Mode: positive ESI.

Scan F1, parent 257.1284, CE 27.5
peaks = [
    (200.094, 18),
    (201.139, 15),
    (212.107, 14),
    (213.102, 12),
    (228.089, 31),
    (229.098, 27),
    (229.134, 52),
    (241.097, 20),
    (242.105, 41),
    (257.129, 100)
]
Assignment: Composition C15H17N2O2+; not identified further.
Peaks: 257.129 = C15H17N2O2+ precursor | 242.105 = C14H14N2O2+• | 241.097 = C14H13N2O2+ | 229.134 = C14H17N2O+ | 229.098 = C13H13N2O2+ | 228.089 = C13H12N2O2+• | 213.102 = C13H13N2O+ | 212.107 = C14H14NO+ | 201.139 = C13H17N2+ | 200.094 = C12H12N2O+•

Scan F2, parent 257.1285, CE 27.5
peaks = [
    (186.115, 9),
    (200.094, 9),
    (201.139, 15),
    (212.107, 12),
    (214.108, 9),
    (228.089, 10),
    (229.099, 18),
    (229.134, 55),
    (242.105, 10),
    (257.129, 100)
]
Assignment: Composition C15H17N2O2+; not identified further.
Peaks: 257.129 = C15H17N2O2+ precursor | 242.105 = C14H14N2O2+• | 229.134 = C14H17N2O+ | 228.089 = C13H12N2O2+• | 212.107 = C14H14NO+ | 201.139 = C13H17N2+ | 200.094 = C12H12N2O+• | 186.115 = C12H14N2+•

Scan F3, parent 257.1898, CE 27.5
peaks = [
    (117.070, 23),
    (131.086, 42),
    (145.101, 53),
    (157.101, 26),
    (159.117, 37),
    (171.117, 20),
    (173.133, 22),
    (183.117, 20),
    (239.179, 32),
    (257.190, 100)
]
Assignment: Composition C18H25O+; not identified further.
Peaks: 257.190 = C18H25O+ precursor | 239.179 = C18H23+ | 183.117 = C14H15+ | 173.133 = C13H17+ | 171.117 = C13H15+ | 159.117 = C12H15+ | 157.101 = C12H13+ | 145.101 = C11H13+ | 131.086 = C10H11+ | 117.070 = C9H9+

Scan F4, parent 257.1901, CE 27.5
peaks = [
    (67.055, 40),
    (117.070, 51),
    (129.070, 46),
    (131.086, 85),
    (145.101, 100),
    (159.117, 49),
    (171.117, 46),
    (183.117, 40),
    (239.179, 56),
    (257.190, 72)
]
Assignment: Composition C18H25O+; not identified further.
Peaks: 257.190 = C18H25O+ precursor | 239.179 = C18H23+ | 183.117 = C14H15+ | 171.117 = C13H15+ | 159.117 = C12H15+ | 145.101 = C11H13+ | 131.086 = C10H11+ | 129.070 = C10H9+ | 117.070 = C9H9+ | 67.055 = C5H7+

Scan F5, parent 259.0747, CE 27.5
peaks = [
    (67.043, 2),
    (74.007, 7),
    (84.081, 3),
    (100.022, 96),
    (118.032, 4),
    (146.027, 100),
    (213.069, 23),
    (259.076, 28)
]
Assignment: Composition C10H15N2O4S+; not identified further. Class: Carboxylic acids and derivatives.
Peaks: 259.076 = C10H15N2O4S+ precursor | 213.069 = C9H13N2O2S+ | 146.027 = C5H8NO2S+ | 118.032 = C4H8NOS+ | 100.022 = C4H6NS+ | 74.007 = C2H4NS+

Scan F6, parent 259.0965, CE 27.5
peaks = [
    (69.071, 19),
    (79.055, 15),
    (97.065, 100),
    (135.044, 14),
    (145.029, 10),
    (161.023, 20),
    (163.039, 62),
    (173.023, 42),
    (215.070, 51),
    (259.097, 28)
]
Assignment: Composition C15H15O4+; not identified further.
Peaks: 259.097 = C15H15O4+ precursor | 215.070 = C13H11O3+ | 163.039 = C9H7O3+ | 161.023 = C9H5O3+ | 145.029 = C9H5O2+ | 135.044 = C8H7O2+ | 97.065 = C6H9O+ | 79.055 = C6H7+ | 69.071 = C5H9+

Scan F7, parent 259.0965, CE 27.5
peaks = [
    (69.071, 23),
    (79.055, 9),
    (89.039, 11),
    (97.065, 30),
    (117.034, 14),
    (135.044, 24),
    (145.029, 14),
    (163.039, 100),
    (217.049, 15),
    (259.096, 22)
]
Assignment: Composition C15H15O4+; not identified further.
Peaks: 259.096 = C15H15O4+ precursor | 217.049 = C12H9O4+ | 163.039 = C9H7O3+ | 145.029 = C9H5O2+ | 135.044 = C8H7O2+ | 117.034 = C8H5O+ | 97.065 = C6H9O+ | 89.039 = C7H5+ | 79.055 = C6H7+ | 69.071 = C5H9+

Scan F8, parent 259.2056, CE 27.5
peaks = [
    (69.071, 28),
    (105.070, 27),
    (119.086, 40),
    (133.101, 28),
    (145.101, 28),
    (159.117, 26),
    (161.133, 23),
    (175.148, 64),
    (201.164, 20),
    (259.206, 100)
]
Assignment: Composition C18H27O+; not identified further. Class: Prenol lipids.
Peaks: 259.206 = C18H27O+ precursor | 201.164 = C15H21+ | 175.148 = C13H19+ | 161.133 = C12H17+ | 159.117 = C12H15+ | 145.101 = C11H13+ | 133.101 = C10H13+ | 119.086 = C9H11+ | 105.070 = C8H9+ | 69.071 = C5H9+

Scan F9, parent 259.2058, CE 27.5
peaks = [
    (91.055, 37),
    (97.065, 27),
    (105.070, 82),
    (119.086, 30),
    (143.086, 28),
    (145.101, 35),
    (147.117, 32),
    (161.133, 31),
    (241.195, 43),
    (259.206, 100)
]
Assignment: Composition C18H27O+; not identified further. Class: Fatty Acyls.
Peaks: 259.206 = C18H27O+ precursor | 241.195 = C18H25+ | 161.133 = C12H17+ | 147.117 = C11H15+ | 145.101 = C11H13+ | 143.086 = C11H11+ | 119.086 = C9H11+ | 105.070 = C8H9+ | 97.065 = C6H9O+ | 91.055 = C7H7+

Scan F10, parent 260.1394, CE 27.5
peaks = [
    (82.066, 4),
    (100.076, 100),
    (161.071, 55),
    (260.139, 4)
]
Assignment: Ion C14H18N3O2+, likely [M+H]+ of C14H17N3O2; structure open. Class: Diazanaphthalenes.
Peaks: 260.139 = C14H18N3O2+ precursor | 161.071 = C9H9N2O+ | 100.076 = C5H10NO+ | 82.066 = C5H8N+

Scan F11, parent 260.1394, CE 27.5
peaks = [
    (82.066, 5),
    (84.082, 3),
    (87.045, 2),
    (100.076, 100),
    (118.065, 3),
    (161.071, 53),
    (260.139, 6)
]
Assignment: Ion C14H18N3O2+, likely [M+H]+ of C14H17N3O2; structure open. Class: Diazanaphthalenes.
Peaks: 260.139 = C14H18N3O2+ precursor | 161.071 = C9H9N2O+ | 100.076 = C5H10NO+ | 82.066 = C5H8N+

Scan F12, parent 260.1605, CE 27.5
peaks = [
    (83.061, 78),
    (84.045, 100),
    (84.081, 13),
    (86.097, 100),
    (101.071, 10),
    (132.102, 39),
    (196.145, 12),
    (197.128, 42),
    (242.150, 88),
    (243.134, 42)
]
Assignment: Ion C11H22N3O4+, likely [M+H]+ of C11H21N3O4; structure open. Class: Carboxylic acids and derivatives.
Peaks: 243.134 = C11H19N2O4+ | 242.150 = C11H20N3O3+ | 197.128 = C10H17N2O2+ | 196.145 = C10H18N3O+ | 132.102 = C6H14NO2+ | 101.071 = C4H9N2O+ | 86.097 = C5H12N+ | 84.081 = C5H10N+ | 84.045 = C4H6NO+ | 83.061 = C4H7N2+
Candidates for C11H21N3O4 [M+H]+, with the chance of each: Gln-Ile, CCC(C)C(NC(=O)C(N)CCC(N)=O)C(=O)O: 0.10 | Gln-Leu, CC(C)CC(NC(=O)C(N)CCC(N)=O)C(=O)O: 0.06 | other: 0.84

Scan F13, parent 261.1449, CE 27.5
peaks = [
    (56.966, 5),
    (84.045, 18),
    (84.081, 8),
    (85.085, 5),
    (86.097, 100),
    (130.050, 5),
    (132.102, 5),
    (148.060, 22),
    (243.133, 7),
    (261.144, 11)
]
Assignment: Formula C11H20N2O5, ion [M+H]+. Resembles Leu-Glu (CC(C)CC(N)C(=O)NC(CCC(=O)O)C(=O)O) but not peak for peak; possibly an isomer. Belongs to Carboxylic acids and derivatives.
Peaks: 261.144 = C11H21N2O5+ precursor | 148.060 = C5H10NO4+ | 130.050 = C5H8NO3+ | 86.097 = C5H12N+ | 84.081 = C5H10N+ | 84.045 = C4H6NO+

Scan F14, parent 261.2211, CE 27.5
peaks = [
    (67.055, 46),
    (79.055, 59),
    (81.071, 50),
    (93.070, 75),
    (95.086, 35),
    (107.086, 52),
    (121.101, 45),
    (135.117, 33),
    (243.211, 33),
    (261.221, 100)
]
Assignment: Composition C18H29O+; not identified further.
Peaks: 261.221 = C18H29O+ precursor | 243.211 = C18H27+ | 135.117 = C10H15+ | 121.101 = C9H13+ | 107.086 = C8H11+ | 95.086 = C7H11+ | 93.070 = C7H9+ | 81.071 = C6H9+ | 79.055 = C6H7+ | 67.055 = C5H7+

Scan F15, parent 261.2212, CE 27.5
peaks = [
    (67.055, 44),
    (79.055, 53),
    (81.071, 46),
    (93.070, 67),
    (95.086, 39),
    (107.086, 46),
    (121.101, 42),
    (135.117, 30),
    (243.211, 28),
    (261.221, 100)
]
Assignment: Composition C18H29O+; not identified further.
Peaks: 261.221 = C18H29O+ precursor | 243.211 = C18H27+ | 135.117 = C10H15+ | 121.101 = C9H13+ | 107.086 = C8H11+ | 95.086 = C7H11+ | 93.070 = C7H9+ | 81.071 = C6H9+ | 79.055 = C6H7+ | 67.055 = C5H7+

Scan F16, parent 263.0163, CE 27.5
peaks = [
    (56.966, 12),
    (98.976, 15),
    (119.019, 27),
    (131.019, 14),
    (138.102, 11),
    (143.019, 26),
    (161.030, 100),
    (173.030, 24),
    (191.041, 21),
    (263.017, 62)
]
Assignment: No annotation.

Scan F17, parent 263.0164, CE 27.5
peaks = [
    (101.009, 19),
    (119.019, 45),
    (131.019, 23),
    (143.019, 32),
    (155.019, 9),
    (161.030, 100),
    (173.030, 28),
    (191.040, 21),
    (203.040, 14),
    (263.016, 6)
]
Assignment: Not annotated.

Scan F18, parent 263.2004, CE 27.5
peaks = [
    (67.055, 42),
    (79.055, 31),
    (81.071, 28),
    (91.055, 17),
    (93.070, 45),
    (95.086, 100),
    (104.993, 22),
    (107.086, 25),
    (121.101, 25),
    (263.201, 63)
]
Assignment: Composition C17H27O2+; not identified further. Class: Fatty Acyls.
Peaks: 263.201 = C17H27O2+ precursor | 121.101 = C9H13+ | 107.086 = C8H11+ | 95.086 = C7H11+ | 93.070 = C7H9+ | 91.055 = C7H7+ | 81.071 = C6H9+ | 79.055 = C6H7+ | 67.055 = C5H7+

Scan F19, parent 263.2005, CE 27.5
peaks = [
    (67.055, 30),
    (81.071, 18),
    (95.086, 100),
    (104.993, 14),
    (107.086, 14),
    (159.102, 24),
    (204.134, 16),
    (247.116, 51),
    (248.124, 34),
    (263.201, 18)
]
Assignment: Composition C17H27O2+; not identified further.
Peaks: 263.201 = C17H27O2+ precursor | 107.086 = C8H11+ | 95.086 = C7H11+ | 81.071 = C6H9+ | 67.055 = C5H7+

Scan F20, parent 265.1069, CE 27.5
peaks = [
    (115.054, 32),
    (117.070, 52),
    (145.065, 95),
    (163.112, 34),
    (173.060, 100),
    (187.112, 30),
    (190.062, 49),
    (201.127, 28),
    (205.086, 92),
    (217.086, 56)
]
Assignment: Composition C14H17O5+; not identified further.
Peaks: 217.086 = C13H13O3+ | 205.086 = C12H13O3+ | 190.062 = C11H10O3+• | 187.112 = C13H15O+ | 173.060 = C11H9O2+ | 163.112 = C11H15O+ | 145.065 = C10H9O+ | 117.070 = C9H9+ | 115.054 = C9H7+

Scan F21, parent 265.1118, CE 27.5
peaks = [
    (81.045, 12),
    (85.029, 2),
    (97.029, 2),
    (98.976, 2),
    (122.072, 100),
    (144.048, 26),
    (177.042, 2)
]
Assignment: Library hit: Thiamine; C12H17N4OS; [M]+; Cc1ncc(C[n+]2csc(CCO)c2C)c(=N)[nH]1. Class: Organoheterocyclic compounds / Diazines.
Peaks: 144.048 = C6H10NOS+ | 122.072 = C6H8N3+ (*Cc1cnc(C)[nH]c1=N) | 81.045 = C4H5N2+

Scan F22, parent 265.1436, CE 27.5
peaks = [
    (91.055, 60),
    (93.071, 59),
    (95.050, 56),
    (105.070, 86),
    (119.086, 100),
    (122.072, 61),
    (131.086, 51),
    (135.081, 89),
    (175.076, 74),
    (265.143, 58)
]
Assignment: Formula only (level 4): C15H20O4, [M+H]+.
Peaks: 265.143 = C15H21O4+ precursor | 175.076 = C11H11O2+ | 135.081 = C9H11O+ | 131.086 = C10H11+ | 119.086 = C9H11+ | 105.070 = C8H9+ | 95.050 = C6H7O+ | 93.071 = C7H9+ | 91.055 = C7H7+

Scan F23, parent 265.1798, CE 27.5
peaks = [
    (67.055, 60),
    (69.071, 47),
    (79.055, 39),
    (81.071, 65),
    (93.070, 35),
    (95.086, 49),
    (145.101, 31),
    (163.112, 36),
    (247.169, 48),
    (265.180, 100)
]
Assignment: Composition C16H25O3+; not identified further.
Peaks: 265.180 = C16H25O3+ precursor | 247.169 = C16H23O2+ | 163.112 = C11H15O+ | 145.101 = C11H13+ | 95.086 = C7H11+ | 93.070 = C7H9+ | 81.071 = C6H9+ | 79.055 = C6H7+ | 69.071 = C5H9+ | 67.055 = C5H7+

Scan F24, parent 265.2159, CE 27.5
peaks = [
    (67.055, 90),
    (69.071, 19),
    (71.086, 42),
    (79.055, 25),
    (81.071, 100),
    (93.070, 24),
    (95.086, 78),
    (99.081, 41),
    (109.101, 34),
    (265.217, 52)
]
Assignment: Composition C17H29O2+; not identified further. Class: Fatty Acyls.
Peaks: 265.217 = C17H29O2+ precursor | 109.101 = C8H13+ | 99.081 = C6H11O+ | 95.086 = C7H11+ | 93.070 = C7H9+ | 81.071 = C6H9+ | 79.055 = C6H7+ | 71.086 = C5H11+ | 69.071 = C5H9+ | 67.055 = C5H7+

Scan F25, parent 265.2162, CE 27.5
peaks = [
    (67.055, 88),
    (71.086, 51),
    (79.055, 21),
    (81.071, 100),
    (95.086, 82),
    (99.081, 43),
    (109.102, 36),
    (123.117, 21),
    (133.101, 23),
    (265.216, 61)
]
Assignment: Composition C17H29O2+; not identified further. Class: Fatty Acyls.
Peaks: 265.216 = C17H29O2+ precursor | 133.101 = C10H13+ | 123.117 = C9H15+ | 109.102 = C8H13+ | 99.081 = C6H11O+ | 95.086 = C7H11+ | 81.071 = C6H9+ | 79.055 = C6H7+ | 71.086 = C5H11+ | 67.055 = C5H7+

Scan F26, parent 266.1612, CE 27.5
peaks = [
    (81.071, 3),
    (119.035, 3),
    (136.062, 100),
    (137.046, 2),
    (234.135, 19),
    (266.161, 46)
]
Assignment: Ion C12H20N5O2+, likely [M+H]+ of C12H19N5O2; structure open. Class: Imidazopyrimidines.
Peaks: 266.161 = C12H20N5O2+ precursor | 234.135 = C11H16N5O+ | 136.062 = C5H6N5+

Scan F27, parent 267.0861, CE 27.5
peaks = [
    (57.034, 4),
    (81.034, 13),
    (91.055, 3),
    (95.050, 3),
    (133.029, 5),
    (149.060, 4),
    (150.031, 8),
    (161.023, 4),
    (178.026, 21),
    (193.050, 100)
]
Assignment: Ion C13H15O6+, likely [M+H]+ of C13H14O6; structure open. Class: Coumarins and derivatives.
Peaks: 193.050 = C10H9O4+ | 178.026 = C9H6O4+• | 161.023 = C9H5O3+ | 149.060 = C9H9O2+ | 133.029 = C8H5O2+ | 81.034 = C5H5O+
Candidates for C13H14O6 [M+H]+, with the chance of each: COc1cc2ccc(=O)oc2cc1OCC(O)CO (in silico): 0.18 | other: 0.82

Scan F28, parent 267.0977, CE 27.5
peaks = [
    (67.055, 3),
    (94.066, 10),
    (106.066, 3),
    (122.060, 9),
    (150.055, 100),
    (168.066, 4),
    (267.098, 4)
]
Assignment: Ion C12H15N2O5+, likely [M+H]+ of C12H14N2O5; structure open.
Peaks: 267.098 = C12H15N2O5+ precursor | 150.055 = C8H8NO2+ | 122.060 = C7H8NO+ | 94.066 = C6H8N+

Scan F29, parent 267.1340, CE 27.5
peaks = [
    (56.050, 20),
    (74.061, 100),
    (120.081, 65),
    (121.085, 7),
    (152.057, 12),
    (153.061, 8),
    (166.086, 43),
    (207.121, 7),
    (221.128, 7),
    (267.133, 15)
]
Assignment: [M+H]+ of C13H18N2O4: H-Thr-Phe-OH, CC(O)C(N)C(=O)NC(Cc1ccccc1)C(=O)O, or an isomer much like it. Class: Carboxylic acids and derivatives.
Peaks: 267.133 = C13H19N2O4+ precursor | 221.128 = C12H17N2O2+ | 166.086 = C9H12NO2+ | 120.081 = C8H10N+ | 74.061 = C3H8NO+ | 56.050 = C3H6N+
Candidates for C13H18N2O4 [M+H]+, with the chance of each: H-Thr-Phe-OH, CC(O)C(N)C(=O)NC(Cc1ccccc1)C(=O)O: 0.93 | other: 0.07

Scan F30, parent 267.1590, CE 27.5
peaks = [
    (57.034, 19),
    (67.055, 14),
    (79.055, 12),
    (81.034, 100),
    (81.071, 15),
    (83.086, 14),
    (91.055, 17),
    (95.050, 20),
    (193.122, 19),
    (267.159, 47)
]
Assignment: Composition C15H23O4+; not identified further.
Peaks: 267.159 = C15H23O4+ precursor | 193.122 = C12H17O2+ | 95.050 = C6H7O+ | 91.055 = C7H7+ | 83.086 = C6H11+ | 81.071 = C6H9+ | 81.034 = C5H5O+ | 79.055 = C6H7+ | 67.055 = C5H7+ | 57.034 = C3H5O+

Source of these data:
Source given for the study: Hydrangea macrophylla
Mass spectrometer: Q Exactive
Title: Reference metabolome of Hydrangea macrophylla, several tissues, redundant spectra removed
